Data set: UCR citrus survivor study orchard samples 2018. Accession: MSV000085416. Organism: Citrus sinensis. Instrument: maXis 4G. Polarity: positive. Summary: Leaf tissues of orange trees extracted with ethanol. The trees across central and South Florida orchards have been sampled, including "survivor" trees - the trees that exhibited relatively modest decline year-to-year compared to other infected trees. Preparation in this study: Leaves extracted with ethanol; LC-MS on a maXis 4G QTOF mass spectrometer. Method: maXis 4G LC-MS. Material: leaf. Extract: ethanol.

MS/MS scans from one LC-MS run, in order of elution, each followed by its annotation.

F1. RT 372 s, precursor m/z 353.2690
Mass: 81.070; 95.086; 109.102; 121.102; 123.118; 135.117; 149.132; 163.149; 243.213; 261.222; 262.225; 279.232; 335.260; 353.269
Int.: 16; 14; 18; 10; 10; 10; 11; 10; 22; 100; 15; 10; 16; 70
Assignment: Ion formula C21H37O4+; adduct and structure open. Class: Fatty Acyls. Estimated probability 1.00.

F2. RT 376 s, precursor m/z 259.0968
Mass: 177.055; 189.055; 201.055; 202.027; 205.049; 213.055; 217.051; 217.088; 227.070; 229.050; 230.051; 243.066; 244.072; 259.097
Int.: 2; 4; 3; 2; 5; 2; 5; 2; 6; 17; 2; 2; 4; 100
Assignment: Peaks explained: 229.050 C13H9O4+, 227.070 C14H11O3+, 217.051 C12H9O4+, 205.049 C11H9O4+, 201.055 C12H9O3+, 189.055 C11H9O3+. Ion formula C15H15O4+; adduct and structure open. Class: Coumarins and derivatives. Estimated probability 1.00.

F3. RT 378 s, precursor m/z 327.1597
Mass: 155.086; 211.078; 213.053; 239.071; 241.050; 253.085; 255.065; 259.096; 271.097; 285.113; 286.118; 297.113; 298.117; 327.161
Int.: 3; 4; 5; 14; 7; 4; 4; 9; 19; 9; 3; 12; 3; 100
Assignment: Peaks explained: 271.097 C16H15O4+, 239.071 C15H11O3+. C20H23O4+; most likely C20H22O4 as [M+H]+. No structure assigned. Estimated probability 0.97.
Possible structures for C20H22O4 [M+H]+ (probability): Dentatin, C=CC(C)(C)c1c2c(c(OC)c3ccc(=O)oc13)C=CC(C)(C)O2, p=0.29; C=CC(C)(C)c1c(OC)c2c(c3ccc(=O)oc13)OC(C)(C)C=C2, p=0.17; something else, p=0.54

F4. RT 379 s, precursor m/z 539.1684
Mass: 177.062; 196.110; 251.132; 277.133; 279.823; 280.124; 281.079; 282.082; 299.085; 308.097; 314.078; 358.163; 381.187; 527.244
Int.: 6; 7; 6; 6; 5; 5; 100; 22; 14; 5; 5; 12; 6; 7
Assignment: Ion formula C30H28NaO8+; adduct and structure open. Estimated probability 0.95.

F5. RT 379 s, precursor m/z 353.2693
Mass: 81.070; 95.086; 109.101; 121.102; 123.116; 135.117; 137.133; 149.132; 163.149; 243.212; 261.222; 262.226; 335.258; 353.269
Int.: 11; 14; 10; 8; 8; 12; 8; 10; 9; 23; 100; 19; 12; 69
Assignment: Ion formula C21H37O4+; adduct and structure open. Class: Fatty Acyls. Estimated probability 1.00.

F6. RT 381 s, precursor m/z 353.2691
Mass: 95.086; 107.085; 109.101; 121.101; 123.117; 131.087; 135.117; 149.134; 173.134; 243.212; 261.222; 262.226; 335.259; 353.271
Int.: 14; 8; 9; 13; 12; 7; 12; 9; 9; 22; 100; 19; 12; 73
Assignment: Peaks explained: 261.222 C18H29O+, 121.101 C9H13+, 95.086 C7H11+. Ion formula C21H37O4+; adduct and structure open. Estimated probability 1.00.

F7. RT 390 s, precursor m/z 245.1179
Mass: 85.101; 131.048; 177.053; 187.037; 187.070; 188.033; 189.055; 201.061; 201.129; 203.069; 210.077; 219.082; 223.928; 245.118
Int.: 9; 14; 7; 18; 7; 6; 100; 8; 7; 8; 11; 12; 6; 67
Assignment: C15H17O3+; most likely C15H16O3 as [M+H]+. No structure assigned. Class: Coumarins and derivatives. Estimated probability 0.95.
Possible structures for C15H16O3 [M+H]+ (probability): Osthole, COc1ccc2ccc(=O)oc2c1CC=C(C)C, p=0.34; something else, p=0.66

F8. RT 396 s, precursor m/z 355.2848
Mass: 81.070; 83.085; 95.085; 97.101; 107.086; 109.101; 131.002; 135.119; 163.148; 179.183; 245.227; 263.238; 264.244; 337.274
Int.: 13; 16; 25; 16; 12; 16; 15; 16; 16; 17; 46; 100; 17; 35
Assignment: Level 3: C21H38O4 | [M+H]+ | MG 18:2 or isomer. (monoacylglycerol)

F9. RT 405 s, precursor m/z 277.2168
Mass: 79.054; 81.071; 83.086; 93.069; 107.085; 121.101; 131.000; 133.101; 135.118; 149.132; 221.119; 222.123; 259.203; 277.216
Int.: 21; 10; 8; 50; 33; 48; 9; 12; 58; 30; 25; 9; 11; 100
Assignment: Ion formula C18H29O2+; adduct and structure open. Estimated probability 1.00.

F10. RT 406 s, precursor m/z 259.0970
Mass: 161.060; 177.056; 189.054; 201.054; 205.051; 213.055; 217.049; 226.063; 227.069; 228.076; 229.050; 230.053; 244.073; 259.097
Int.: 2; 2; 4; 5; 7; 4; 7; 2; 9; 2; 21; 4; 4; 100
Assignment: Fragments: 229.050 C13H9O4+, 217.049 C12H9O4+, 205.051 C11H9O4+. C15H15O4+; most likely C15H14O4 as [M+H]+. No structure assigned. Class: Coumarins and derivatives. Estimated probability 0.91.
Possible structures for C15H14O4 [M+H]+ (probability): Xanthoxyletin, COc1c2c(cc3oc(=O)ccc13)OC(C)(C)C=C2, p=0.24; 5-Methoxyseselin, COc1cc2c(c3oc(=O)ccc13)C=CC(C)(C)O2, p=0.07; something else, p=0.69

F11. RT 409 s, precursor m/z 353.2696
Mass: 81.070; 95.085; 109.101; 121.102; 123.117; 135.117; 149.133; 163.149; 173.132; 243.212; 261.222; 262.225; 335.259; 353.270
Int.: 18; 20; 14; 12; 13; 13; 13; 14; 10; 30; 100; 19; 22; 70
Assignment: Fragments: 261.222 C18H29O+, 243.212 C18H27+. C21H37O4+; most likely C21H36O4 as [M+H]+. No structure assigned. Class: Fatty Acyls. Estimated probability 1.00.

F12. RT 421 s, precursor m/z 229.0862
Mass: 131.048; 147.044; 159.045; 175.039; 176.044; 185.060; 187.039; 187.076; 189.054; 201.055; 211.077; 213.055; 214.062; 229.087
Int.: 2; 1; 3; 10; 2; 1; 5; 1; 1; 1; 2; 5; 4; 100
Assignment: Ion formula C14H13O3+; adduct and structure open. Class: Coumarins and derivatives. Estimated probability 1.00.

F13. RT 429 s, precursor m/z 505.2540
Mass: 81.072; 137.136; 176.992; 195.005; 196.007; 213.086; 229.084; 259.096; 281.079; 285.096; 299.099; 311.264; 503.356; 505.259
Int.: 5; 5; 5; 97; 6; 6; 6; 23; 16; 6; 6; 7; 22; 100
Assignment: No confident match or formula.

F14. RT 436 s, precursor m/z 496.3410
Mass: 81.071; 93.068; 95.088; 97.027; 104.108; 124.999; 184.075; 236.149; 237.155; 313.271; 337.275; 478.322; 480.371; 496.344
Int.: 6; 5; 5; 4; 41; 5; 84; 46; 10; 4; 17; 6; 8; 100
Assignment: Main product ions: 337.275 C21H37O3+, 124.999 C2H6O4P+, 104.108 C5H14NO+, 81.071 C6H9+. LPC 16:0, C24H50NO7P, [M+H]+; lysophosphatidylcholine by its class-specific fragments.

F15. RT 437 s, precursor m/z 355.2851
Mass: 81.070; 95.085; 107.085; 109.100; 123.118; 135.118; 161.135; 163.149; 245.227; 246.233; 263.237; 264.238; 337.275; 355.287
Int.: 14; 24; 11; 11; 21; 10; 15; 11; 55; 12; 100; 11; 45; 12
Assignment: Assigned ions: 337.275 C21H37O3+, 263.237 C18H31O+, 245.227 C18H29+, 123.118 C9H15+, 95.085 C7H11+, 81.070 C6H9+. C21H38O4, seen as [M+H]+: MG 18:2.

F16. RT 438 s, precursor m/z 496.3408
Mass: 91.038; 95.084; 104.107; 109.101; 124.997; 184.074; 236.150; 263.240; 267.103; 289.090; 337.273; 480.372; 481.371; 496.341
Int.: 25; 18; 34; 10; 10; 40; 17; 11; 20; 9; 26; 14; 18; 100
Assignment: Lipid: LPC 16:0 (C24H50NO7P, [M+H]+). Branching and the place of the chain on the backbone are not determined.

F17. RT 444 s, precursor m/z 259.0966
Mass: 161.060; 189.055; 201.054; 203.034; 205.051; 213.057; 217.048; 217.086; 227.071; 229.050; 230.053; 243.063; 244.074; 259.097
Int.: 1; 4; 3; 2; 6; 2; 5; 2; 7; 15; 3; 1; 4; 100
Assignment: Main product ions: 229.050 C13H9O4+, 227.071 C14H11O3+, 205.051 C11H9O4+. Ion formula C15H15O4+; adduct and structure open. Class: Coumarins and derivatives. Possibly formed in the source. Estimated probability 1.00.

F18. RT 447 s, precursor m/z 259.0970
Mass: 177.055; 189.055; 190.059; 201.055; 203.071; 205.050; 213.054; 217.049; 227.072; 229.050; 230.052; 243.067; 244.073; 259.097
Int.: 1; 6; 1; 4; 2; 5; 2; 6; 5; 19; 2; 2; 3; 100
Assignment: Ion formula C15H15O4+; adduct and structure open. Class: Coumarins and derivatives. Possibly formed in the source. Estimated probability 1.00.

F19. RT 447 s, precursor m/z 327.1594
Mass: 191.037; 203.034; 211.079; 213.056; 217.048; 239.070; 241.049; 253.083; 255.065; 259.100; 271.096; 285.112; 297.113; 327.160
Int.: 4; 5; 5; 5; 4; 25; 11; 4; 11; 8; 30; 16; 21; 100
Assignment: C20H23O4+; most likely C20H22O4 as [M+H]+. No structure assigned. Estimated probability 0.97.
Possible structures for C20H22O4 [M+H]+ (probability): Dentatin, C=CC(C)(C)c1c2c(c(OC)c3ccc(=O)oc13)C=CC(C)(C)O2, p=0.29; C=CC(C)(C)c1c(OC)c2c(c3ccc(=O)oc13)OC(C)(C)C=C2, p=0.17; something else, p=0.54

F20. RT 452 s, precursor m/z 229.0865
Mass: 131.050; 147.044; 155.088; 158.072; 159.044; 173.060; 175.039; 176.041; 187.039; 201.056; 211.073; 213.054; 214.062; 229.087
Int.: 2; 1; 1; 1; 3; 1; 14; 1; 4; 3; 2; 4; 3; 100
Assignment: C14H13O3+; most likely C14H12O3 as [M+H]+. No structure assigned. Class: Coumarins and derivatives. Estimated probability 0.98.
Possible structures for C14H12O3 [M+H]+ (probability): Seselin, CC1(C)C=Cc2c(ccc3ccc(=O)oc23)O1, p=0.19; Xanthyletin, CC1(C)C=Cc2cc3ccc(=O)oc3cc2O1, p=0.11; something else, p=0.70

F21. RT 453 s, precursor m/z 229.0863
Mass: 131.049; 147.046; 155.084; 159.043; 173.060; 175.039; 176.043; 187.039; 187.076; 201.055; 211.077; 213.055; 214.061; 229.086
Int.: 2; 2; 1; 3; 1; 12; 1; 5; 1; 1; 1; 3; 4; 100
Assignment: C14H13O3+; most likely C14H12O3 as [M+H]+. No structure assigned. Class: Coumarins and derivatives. Estimated probability 0.97.
Possible structures for C14H12O3 [M+H]+ (probability): Seselin, CC1(C)C=Cc2c(ccc3ccc(=O)oc23)O1, p=0.19; Xanthyletin, CC1(C)C=Cc2cc3ccc(=O)oc3cc2O1, p=0.11; something else, p=0.70

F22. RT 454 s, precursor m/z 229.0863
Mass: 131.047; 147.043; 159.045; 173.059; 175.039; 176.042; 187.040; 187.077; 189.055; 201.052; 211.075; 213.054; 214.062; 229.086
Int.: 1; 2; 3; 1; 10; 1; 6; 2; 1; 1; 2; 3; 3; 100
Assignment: Main product ions: 211.075 C14H11O2+, 187.040 C11H7O3+, 175.039 C10H7O3+, 159.045 C10H7O2+. C14H13O3+; most likely C14H12O3 as [M+H]+. No structure assigned. Class: Coumarins and derivatives. Estimated probability 0.98.
Possible structures for C14H12O3 [M+H]+ (probability): Seselin, CC1(C)C=Cc2c(ccc3ccc(=O)oc23)O1, p=0.19; Xanthyletin, CC1(C)C=Cc2cc3ccc(=O)oc3cc2O1, p=0.11; something else, p=0.70

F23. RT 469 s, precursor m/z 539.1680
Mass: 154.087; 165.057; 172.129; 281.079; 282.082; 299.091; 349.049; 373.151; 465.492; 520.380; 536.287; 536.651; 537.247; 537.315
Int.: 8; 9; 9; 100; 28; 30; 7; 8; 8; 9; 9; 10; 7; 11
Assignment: Main product ions: 299.091 C17H15O5+, 281.079 C15H14NaO4+. Ion formula C30H28NaO8+; adduct and structure open. Estimated probability 0.96.

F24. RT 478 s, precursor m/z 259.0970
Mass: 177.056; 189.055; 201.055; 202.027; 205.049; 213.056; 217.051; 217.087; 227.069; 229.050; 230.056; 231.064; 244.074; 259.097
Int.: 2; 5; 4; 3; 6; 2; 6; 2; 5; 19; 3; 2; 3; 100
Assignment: Ion formula C15H15O4+; adduct and structure open. Class: Coumarins and derivatives. Estimated probability 1.00.

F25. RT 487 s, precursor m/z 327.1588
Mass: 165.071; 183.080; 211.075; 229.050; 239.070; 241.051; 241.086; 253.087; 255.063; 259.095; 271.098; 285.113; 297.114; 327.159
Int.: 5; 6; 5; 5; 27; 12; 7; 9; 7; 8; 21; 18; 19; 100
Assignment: C20H23O4+; most likely C20H22O4 as [M+H]+. No structure assigned. Estimated probability 0.97.
Possible structures for C20H22O4 [M+H]+ (probability): Dentatin, C=CC(C)(C)c1c2c(c(OC)c3ccc(=O)oc13)C=CC(C)(C)O2, p=0.29; C=CC(C)(C)c1c(OC)c2c(c3ccc(=O)oc13)OC(C)(C)C=C2, p=0.17; something else, p=0.54

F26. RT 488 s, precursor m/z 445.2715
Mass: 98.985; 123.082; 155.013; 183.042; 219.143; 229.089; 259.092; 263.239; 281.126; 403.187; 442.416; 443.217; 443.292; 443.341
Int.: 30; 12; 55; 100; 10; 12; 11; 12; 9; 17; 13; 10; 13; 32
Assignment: Unassigned.

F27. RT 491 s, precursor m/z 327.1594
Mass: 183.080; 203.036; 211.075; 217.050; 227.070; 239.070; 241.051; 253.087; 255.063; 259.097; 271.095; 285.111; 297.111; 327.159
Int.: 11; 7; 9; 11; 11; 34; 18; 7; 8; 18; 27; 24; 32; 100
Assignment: Assigned ions: 297.111 C18H17O4+, 259.097 C15H15O4+, 241.051 C14H9O4+, 239.070 C15H11O3+, 217.050 C12H9O4+, 183.080 C13H11O+. C20H23O4+; most likely C20H22O4 as [M+H]+. No structure assigned. Estimated probability 0.98.
Possible structures for C20H22O4 [M+H]+ (probability): Dentatin, C=CC(C)(C)c1c2c(c(OC)c3ccc(=O)oc13)C=CC(C)(C)O2, p=0.29; C=CC(C)(C)c1c(OC)c2c(c3ccc(=O)oc13)OC(C)(C)C=C2, p=0.17; something else, p=0.54

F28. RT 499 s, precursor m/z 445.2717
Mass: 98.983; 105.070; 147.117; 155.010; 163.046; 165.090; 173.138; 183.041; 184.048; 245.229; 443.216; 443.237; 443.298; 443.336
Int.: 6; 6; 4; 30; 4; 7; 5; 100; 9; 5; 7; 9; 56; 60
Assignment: Ion formula C23H42O6P+; adduct and structure open. Another ion of the same compound would help confirm this. Estimated probability 0.95.

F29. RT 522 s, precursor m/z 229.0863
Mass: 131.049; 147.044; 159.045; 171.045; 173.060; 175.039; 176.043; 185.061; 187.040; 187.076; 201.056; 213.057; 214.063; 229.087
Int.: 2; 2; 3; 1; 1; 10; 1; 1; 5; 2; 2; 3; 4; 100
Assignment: C14H13O3+; most likely C14H12O3 as [M+H]+. No structure assigned. Estimated probability 0.98.
Possible structures for C14H12O3 [M+H]+ (probability): Seselin, CC1(C)C=Cc2c(ccc3ccc(=O)oc23)O1, p=0.19; Xanthyletin, CC1(C)C=Cc2cc3ccc(=O)oc3cc2O1, p=0.11; something else, p=0.70

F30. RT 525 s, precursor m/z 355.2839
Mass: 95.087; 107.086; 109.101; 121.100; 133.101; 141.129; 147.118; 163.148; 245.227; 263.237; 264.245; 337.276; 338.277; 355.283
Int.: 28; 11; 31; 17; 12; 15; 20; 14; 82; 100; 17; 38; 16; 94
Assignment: Fragments: 263.237 C18H31O+, 245.227 C18H29+, 163.148 C12H19+, 133.101 C10H13+, 109.101 C8H13+, 107.086 C8H11+. C21H39O4+; most likely C21H38O4 as [M+H]+. No structure assigned. Class: Fatty Acyls. Estimated probability 0.93.

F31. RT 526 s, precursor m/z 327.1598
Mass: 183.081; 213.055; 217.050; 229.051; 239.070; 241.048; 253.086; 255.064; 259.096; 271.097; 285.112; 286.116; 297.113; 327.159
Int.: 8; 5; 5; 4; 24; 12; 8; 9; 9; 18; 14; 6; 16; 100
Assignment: C20H23O4+; most likely C20H22O4 as [M+H]+. No structure assigned. Estimated probability 0.96.
Possible structures for C20H22O4 [M+H]+ (probability): Dentatin, C=CC(C)(C)c1c2c(c(OC)c3ccc(=O)oc13)C=CC(C)(C)O2, p=0.29; C=CC(C)(C)c1c(OC)c2c(c3ccc(=O)oc13)OC(C)(C)C=C2, p=0.17; something else, p=0.54

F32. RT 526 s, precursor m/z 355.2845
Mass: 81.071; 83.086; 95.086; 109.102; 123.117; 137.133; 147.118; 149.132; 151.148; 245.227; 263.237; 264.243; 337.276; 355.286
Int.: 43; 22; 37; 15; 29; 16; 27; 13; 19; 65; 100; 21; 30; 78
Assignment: Peaks explained: 263.237 C18H31O+, 245.227 C18H29+. [M+H]+ of C21H38O4. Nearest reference: MG 18:2; the fit is partial. The chain is known only by its carbons and double bonds.

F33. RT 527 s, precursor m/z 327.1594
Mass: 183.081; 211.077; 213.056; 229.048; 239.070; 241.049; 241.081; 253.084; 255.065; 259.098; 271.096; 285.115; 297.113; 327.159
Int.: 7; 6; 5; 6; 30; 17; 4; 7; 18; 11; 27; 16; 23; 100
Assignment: C20H23O4+; most likely C20H22O4 as [M+H]+. No structure assigned. Estimated probability 0.97.
Possible structures for C20H22O4 [M+H]+ (probability): Dentatin, C=CC(C)(C)c1c2c(c(OC)c3ccc(=O)oc13)C=CC(C)(C)O2, p=0.29; C=CC(C)(C)c1c(OC)c2c(c3ccc(=O)oc13)OC(C)(C)C=C2, p=0.17; something else, p=0.54
